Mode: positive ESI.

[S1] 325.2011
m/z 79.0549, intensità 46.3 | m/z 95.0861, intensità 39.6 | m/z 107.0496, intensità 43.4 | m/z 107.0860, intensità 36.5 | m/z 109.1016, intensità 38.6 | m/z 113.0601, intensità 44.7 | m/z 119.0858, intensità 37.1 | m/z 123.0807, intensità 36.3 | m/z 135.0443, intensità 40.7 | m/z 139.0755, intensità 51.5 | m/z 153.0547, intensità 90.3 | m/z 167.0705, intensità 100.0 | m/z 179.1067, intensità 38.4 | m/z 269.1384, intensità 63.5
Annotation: The ion is C18H29O5+. Confidence 0.99. Observed at 9.9 min.
Peaks:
79.0549 C6H7+
95.0861 C7H11+
107.0496 C7H7O+
107.0860 C8H11+
109.1016 C8H13+
113.0601 C6H9O2+
119.0858 C9H11+
123.0807 C8H11O+
135.0443 C8H7O2+
139.0755 C8H11O2+
153.0547 C8H9O3+
167.0705 C9H11O3+
179.1067 C11H15O2+
269.1384 C14H21O5+ loss of C4H8

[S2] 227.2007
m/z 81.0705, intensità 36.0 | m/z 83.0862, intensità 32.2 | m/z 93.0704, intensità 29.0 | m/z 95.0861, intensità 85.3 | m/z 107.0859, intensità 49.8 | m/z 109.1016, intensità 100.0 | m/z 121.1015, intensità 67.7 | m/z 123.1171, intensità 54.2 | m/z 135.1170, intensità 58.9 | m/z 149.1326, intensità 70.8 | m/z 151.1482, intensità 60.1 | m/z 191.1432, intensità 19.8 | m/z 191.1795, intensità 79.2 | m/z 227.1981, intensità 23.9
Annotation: The ion is C14H27O2+. Confidence 1.00. Observed at 9.9 min.
Peaks:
81.0705 C6H9+
83.0862 C6H11+
93.0704 C7H9+
95.0861 C7H11+
107.0859 C8H11+
109.1016 C8H13+
121.1015 C9H13+
123.1171 C9H15+
149.1326 C11H17+ loss of C3H10O2
151.1482 C11H19+ loss of C3H8O2
191.1795 C14H23+ loss of 2 H2O

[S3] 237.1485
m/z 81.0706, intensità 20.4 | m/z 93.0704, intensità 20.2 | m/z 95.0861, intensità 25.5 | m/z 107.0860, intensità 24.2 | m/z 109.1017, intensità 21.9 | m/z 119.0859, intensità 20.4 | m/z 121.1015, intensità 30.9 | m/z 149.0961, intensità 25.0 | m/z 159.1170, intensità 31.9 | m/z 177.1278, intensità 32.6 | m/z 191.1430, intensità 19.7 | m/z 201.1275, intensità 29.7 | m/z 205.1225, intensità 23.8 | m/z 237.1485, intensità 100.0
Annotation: The ion is C14H21O3+. Confidence 1.00. Observed at 10.0 min.
Peaks:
81.0706 C6H9+
93.0704 C7H9+
95.0861 C7H11+
107.0860 C8H11+
109.1017 C8H13+
119.0859 C9H11+
121.1015 C9H13+
149.0961 C10H13O+ loss of C4H8O2
159.1170 C12H15+ loss of C2H6O3
177.1278 C12H17O+ loss of C2H4O2
191.1430 C13H19O+ loss of CH2O2
201.1275 C14H17O+ loss of 2 H2O
205.1225 C13H17O2+ loss of CH4O
237.1485 C14H21O3+ (precursor)

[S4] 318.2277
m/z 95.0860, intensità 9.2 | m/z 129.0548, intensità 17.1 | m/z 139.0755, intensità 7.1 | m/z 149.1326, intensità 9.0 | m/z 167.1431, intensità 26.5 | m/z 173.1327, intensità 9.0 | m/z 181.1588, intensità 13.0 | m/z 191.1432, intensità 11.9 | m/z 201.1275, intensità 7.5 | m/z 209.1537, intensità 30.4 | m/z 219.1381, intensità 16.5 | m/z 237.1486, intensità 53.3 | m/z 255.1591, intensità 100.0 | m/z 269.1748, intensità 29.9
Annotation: The ion is C16H32NO5+. Confidence 1.00. Observed at 9.9 min.
Peaks:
95.0860 C7H11+
129.0548 C6H9O3+
139.0755 C8H11O2+
149.1326 C11H17+
167.1431 C11H19O+
173.1327 C13H17+
181.1588 C12H21O+
191.1432 C13H19O+
201.1275 C14H17O+
209.1537 C13H21O2+
219.1381 C14H19O2+ loss of C2H13NO3
237.1486 C14H21O3+ loss of C2H11NO2
255.1591 C14H23O4+ loss of C2H9NO
269.1748 C15H25O4+ loss of CH7NO

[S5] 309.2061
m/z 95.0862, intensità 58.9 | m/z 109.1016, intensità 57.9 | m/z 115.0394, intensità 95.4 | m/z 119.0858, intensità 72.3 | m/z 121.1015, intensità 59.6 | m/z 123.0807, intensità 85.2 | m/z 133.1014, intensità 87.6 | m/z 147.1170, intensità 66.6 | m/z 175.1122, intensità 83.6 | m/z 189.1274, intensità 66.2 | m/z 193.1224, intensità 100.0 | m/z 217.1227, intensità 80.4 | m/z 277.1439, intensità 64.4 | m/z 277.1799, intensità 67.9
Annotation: The ion is C18H29O4+. Confidence 0.99. Observed at 9.9 min.
Peaks:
95.0862 C7H11+
109.1016 C8H13+
115.0394 C5H7O3+
119.0858 C9H11+
121.1015 C9H13+
123.0807 C8H11O+
133.1014 C10H13+
147.1170 C11H15+
175.1122 C12H15O+
189.1274 C13H17O+
193.1224 C12H17O2+
277.1799 C17H25O3+ loss of CH4O

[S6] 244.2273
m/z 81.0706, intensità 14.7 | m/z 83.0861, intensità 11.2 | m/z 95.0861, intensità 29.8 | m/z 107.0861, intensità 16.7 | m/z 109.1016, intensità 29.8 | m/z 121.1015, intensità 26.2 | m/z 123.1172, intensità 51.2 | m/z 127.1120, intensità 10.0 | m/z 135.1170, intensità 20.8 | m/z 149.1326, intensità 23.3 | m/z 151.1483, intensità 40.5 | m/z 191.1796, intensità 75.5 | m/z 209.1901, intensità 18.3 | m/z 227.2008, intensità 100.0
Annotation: The ion is C14H30NO2+. Confidence 1.00. Observed at 9.8 min.
Peaks:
81.0706 C6H9+
83.0861 C6H11+
95.0861 C7H11+
107.0861 C8H11+
109.1016 C8H13+
121.1015 C9H13+
123.1172 C9H15+
127.1120 C8H15O+
149.1326 C11H17+ loss of C3H13NO2
151.1483 C11H19+ loss of C3H11NO2
191.1796 C14H23+ loss of 2 H2O + NH3
209.1901 C14H25O+ loss of H2O + NH3
227.2008 C14H27O2+ loss of NH3

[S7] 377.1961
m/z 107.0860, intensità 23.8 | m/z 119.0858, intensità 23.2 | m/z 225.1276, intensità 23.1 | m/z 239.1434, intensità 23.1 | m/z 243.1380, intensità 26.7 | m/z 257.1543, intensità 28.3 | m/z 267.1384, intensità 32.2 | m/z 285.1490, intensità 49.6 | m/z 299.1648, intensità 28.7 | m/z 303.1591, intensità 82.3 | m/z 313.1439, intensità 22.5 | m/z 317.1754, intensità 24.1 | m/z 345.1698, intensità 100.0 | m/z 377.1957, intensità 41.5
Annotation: C21H29O6+; most likely C21H28O6 as [M+H]+. No structure assigned. Likely class: Prenol lipids. Confidence 0.86. Observed at 9.8 min.
Peaks:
107.0860 C8H11+
119.0858 C9H11+
225.1276 C16H17O+
239.1434 C17H19O+
243.1380 C16H19O2+
257.1543 C17H21O2+
267.1384 C18H19O2+
285.1490 C18H21O3+ loss of C3H8O3
299.1648 C19H23O3+ loss of C2H6O3
303.1591 C18H23O4+ loss of C3H6O2
313.1439 C19H21O4+ loss of C2H8O2
317.1754 C19H25O4+ loss of C2H4O2
345.1698 C20H25O5+ loss of CH4O
377.1957 C21H29O6+ (precursor)

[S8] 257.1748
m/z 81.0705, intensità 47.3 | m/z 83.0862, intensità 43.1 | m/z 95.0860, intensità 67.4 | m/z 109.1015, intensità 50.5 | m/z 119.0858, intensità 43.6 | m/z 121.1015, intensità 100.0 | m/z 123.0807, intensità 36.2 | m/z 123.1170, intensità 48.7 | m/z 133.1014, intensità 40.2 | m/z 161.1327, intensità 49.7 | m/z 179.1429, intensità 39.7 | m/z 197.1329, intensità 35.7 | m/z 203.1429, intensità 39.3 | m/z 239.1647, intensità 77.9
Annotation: The ion is C14H25O4+. Confidence 0.99. Observed at 10.0 min.
Peaks:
81.0705 C6H9+
83.0862 C6H11+
95.0860 C7H11+
109.1015 C8H13+
119.0858 C9H11+
121.1015 C9H13+
123.0807 C8H11O+
123.1170 C9H15+
133.1014 C10H13+
161.1327 C12H17+ loss of C2H8O4
179.1429 C12H19O+ loss of C2H6O3
203.1429 C14H19O+ loss of 3 H2O
239.1647 C14H23O3+ loss of H2O

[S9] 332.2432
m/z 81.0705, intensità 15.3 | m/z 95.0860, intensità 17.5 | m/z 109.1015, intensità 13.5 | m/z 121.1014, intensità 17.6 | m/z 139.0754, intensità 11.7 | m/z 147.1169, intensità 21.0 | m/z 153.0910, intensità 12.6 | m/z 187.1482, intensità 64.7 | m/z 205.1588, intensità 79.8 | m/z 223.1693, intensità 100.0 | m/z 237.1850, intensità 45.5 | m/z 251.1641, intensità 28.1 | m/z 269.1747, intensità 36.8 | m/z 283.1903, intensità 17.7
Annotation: The ion is C17H34NO5+. Confidence 1.00. Observed at 10.0 min.
Peaks:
81.0705 C6H9+
95.0860 C7H11+
109.1015 C8H13+
121.1014 C9H13+
139.0754 C8H11O2+
147.1169 C11H15+
153.0910 C9H13O2+
187.1482 C14H19+
205.1588 C14H21O+
223.1693 C14H23O2+
237.1850 C15H25O2+ loss of C2H9NO3
251.1641 C15H23O3+ loss of C2H11NO2
269.1747 C15H25O4+ loss of C2H9NO
283.1903 C16H27O4+ loss of CH7NO

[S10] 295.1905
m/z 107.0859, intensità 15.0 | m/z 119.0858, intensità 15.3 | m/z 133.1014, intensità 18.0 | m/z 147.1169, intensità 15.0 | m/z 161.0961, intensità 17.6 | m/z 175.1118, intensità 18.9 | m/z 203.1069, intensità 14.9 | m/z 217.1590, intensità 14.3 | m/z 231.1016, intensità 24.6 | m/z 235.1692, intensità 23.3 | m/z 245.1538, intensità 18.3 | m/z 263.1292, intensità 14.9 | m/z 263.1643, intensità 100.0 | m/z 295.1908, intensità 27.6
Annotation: The ion is C17H27O4+. Confidence 1.00. Observed at 9.9 min.
Peaks:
107.0859 C8H11+
119.0858 C9H11+
133.1014 C10H13+
147.1169 C11H15+
161.0961 C11H13O+
175.1118 C12H15O+
217.1590 C15H21O+ loss of C2H6O3
235.1692 C15H23O2+ loss of C2H4O2
245.1538 C16H21O2+ loss of CH6O2
263.1643 C16H23O3+ loss of CH4O
295.1908 C17H27O4+ (precursor)

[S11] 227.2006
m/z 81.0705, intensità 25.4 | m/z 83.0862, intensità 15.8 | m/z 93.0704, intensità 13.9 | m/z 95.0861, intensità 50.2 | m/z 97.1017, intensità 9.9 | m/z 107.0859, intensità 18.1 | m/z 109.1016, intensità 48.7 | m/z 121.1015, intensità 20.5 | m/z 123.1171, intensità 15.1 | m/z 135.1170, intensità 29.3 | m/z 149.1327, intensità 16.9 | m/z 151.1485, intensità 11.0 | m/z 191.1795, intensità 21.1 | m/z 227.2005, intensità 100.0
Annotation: The ion is C14H27O2+. Confidence 1.00. Observed at 10.0 min.
Peaks:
81.0705 C6H9+
83.0862 C6H11+
93.0704 C7H9+
95.0861 C7H11+
97.1017 C7H13+
107.0859 C8H11+
109.1016 C8H13+
121.1015 C9H13+
123.1171 C9H15+
149.1327 C11H17+ loss of C3H10O2
151.1485 C11H19+ loss of C3H8O2
191.1795 C14H23+ loss of 2 H2O
227.2005 C14H27O2+ (precursor)

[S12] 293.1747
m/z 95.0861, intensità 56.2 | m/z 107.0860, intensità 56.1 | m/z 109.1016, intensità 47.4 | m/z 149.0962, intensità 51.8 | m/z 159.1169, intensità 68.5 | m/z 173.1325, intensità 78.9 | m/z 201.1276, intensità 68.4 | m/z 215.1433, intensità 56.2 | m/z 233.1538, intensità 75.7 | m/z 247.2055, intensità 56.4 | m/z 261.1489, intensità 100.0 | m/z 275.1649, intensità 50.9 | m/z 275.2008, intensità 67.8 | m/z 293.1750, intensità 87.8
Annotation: The ion is C17H25O4+. Confidence 1.00. Observed at 10.0 min.
Peaks:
95.0861 C7H11+
107.0860 C8H11+
109.1016 C8H13+
149.0962 C10H13O+
159.1169 C12H15+
173.1325 C13H17+
201.1276 C14H17O+ loss of C3H8O3
215.1433 C15H19O+ loss of C2H6O3
233.1538 C15H21O2+ loss of C2H4O2
261.1489 C16H21O3+ loss of CH4O
275.1649 C17H23O3+ loss of H2O
293.1750 C17H25O4+ (precursor)

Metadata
Source given for the study: environmental samples
Mass spectrometer: Q Exactive
Study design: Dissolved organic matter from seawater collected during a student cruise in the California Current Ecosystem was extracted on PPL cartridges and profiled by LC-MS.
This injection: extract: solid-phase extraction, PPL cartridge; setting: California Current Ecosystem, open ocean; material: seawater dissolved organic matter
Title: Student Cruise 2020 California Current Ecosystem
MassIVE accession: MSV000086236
